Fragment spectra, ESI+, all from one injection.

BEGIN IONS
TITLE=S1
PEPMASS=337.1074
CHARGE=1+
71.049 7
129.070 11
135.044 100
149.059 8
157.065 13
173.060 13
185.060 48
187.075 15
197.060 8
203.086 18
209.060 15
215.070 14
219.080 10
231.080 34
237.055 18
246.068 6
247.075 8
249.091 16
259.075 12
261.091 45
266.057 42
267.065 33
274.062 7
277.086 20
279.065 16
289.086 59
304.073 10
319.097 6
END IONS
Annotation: Fragments: 289.086 C19H13O3+, 267.065 C16H11O4+, 261.091 C18H13O2+, 231.080 C17H11O+, 185.060 C12H9O2+, 135.044 C8H7O2+. The ion is C20H17O5+. Confidence 1.00.

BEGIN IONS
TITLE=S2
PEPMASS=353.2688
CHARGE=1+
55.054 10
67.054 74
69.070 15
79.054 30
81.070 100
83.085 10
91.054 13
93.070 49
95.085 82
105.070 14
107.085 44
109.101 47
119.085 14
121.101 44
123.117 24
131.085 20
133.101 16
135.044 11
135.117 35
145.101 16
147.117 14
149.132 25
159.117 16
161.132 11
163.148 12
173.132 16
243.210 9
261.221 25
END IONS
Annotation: The ion is C21H37O4+. Class: Fatty Acyls. Confidence 1.00.

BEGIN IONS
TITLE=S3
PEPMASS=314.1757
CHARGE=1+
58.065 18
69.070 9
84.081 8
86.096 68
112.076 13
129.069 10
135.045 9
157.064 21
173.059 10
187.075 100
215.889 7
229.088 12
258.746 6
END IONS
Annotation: Main product ions: 187.075 C12H11O2+, 157.064 C11H9O+, 86.096 C5H12N+, 58.065 C3H8N+. The ion is C19H24NO3+. Confidence 0.95.

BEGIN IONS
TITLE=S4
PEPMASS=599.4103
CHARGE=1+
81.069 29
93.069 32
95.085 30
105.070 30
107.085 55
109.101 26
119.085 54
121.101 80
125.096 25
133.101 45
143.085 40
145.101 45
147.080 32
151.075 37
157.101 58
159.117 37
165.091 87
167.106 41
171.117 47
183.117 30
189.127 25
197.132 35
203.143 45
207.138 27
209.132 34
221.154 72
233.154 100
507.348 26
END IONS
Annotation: Fragment formulas: 165.091 C10H13O2+, 121.101 C9H13+. Level 3: related to the [M+H]+ ion of Antheraxanthin, CC(C=CC=C(C)C=CC1=C(C)CC(O)CC1(C)C)=CC=CC=C(C)C=CC=C(C)C=CC12OC1(C)CC(O)CC2(C)C, with +O -H2 (+13.9793 Da). (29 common, 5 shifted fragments) That gives C40H54O4 ([M+H]+). Treat the relationship as a lead only.

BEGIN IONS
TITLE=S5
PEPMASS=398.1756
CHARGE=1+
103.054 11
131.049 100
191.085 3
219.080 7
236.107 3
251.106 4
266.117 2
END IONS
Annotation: Fragments: 251.106 C17H15O2+, 219.080 C16H11O+, 131.049 C9H7O+, 103.054 C8H7+. Tentative composition C26H24NO3+. Confidence 0.82.

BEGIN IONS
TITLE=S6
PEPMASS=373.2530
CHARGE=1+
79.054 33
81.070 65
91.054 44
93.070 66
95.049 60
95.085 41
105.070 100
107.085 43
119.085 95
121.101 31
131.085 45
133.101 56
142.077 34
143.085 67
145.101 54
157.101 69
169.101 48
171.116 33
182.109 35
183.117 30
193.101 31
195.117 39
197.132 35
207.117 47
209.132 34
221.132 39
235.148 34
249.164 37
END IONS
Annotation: Level 4: C27H33O+.

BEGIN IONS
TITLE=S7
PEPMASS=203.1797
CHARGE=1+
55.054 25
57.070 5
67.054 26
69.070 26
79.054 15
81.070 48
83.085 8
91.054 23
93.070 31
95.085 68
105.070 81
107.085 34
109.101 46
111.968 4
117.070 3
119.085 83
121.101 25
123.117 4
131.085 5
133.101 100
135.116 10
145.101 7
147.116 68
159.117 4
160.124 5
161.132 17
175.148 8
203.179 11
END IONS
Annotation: Fragment formulas: 133.101 C10H13+, 119.085 C9H11+, 105.070 C8H9+. The ion is C15H23+. Confidence 1.00.

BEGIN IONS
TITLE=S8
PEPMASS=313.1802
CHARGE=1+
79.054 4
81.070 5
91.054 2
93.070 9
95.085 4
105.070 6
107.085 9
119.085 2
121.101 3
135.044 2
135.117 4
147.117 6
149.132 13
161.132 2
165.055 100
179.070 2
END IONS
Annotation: Fragments: 165.055 C9H9O3+, 149.132 C11H17+, 147.117 C11H15+, 107.085 C8H11+, 105.070 C8H9+, 93.070 C7H9+. The ion is C20H25O3+. Confidence 0.99.

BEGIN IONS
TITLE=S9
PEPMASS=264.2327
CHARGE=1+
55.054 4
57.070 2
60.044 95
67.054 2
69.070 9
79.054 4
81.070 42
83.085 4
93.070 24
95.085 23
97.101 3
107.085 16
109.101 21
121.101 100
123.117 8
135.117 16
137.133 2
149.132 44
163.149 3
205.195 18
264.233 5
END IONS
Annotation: The ion is C17H30NO+. Class: Prenol lipids. Confidence 1.00.
Structure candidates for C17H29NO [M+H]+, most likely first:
  CC(=O)NC1(C)CCC(C(C)=CC=CC(C)C)CC1 16%
  CC(=O)NC(C)(CCC=C(C)C)C1CC=C(C)CC1 (in silico) 6%
  CC(=O)NC12CCCC(C)(CCC3C1CC3(C)C)C2 4%
  none of these 74%

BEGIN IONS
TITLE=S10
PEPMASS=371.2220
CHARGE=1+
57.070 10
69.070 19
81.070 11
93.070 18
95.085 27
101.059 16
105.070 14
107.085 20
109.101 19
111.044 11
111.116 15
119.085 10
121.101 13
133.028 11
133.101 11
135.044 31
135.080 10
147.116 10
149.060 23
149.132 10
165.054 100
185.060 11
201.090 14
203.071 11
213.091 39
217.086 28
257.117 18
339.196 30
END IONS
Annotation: Assigned ions: 213.091 C14H13O2+, 165.054 C9H9O3+. The ion is C23H31O4+. Confidence 0.99.

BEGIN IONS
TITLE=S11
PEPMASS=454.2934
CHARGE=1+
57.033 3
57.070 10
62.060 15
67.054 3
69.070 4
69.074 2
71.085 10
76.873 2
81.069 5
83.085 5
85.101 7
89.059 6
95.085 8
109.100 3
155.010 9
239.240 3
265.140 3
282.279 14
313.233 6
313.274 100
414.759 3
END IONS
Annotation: Assigned ions: 313.274 C19H37O3+, 282.279 C18H36NO+, 155.010 C3H8O5P+, 71.085 C5H11+, 62.060 C2H8NO+, 57.070 C4H9+. Level 3: LPE 16:0 | C21H44NO7P | [M+H]+.

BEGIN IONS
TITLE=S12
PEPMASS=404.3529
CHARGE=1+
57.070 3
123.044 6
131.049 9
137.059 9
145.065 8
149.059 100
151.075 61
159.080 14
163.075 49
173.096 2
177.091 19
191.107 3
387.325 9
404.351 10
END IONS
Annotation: Assigned ions: 177.091 C11H13O2+, 163.075 C10H11O2+, 151.075 C9H11O2+, 149.059 C9H9O2+. The ion is C26H46NO2+. Class: Carboxylic acids and derivatives. Confidence 1.00.
